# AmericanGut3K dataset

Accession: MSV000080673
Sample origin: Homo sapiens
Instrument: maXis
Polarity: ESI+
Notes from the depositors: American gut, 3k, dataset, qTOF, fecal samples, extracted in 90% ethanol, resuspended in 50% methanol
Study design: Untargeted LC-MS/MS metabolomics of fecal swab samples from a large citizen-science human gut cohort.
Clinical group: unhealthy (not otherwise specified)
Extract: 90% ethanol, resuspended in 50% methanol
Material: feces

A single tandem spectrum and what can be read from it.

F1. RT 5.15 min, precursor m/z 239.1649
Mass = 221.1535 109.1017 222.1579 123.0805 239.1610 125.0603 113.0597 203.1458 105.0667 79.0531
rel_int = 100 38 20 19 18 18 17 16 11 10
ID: The ion is C14H23O3+.
Fragment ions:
  109.1017: C8H13+ loss of C6H10O3
  113.0597: C6H9O2+ loss of C8H14O
  123.0805: C8H11O+ loss of C6H12O2
  125.0603: C7H9O2+ loss of C7H14O
  221.1535: C14H21O2+ loss of H2O
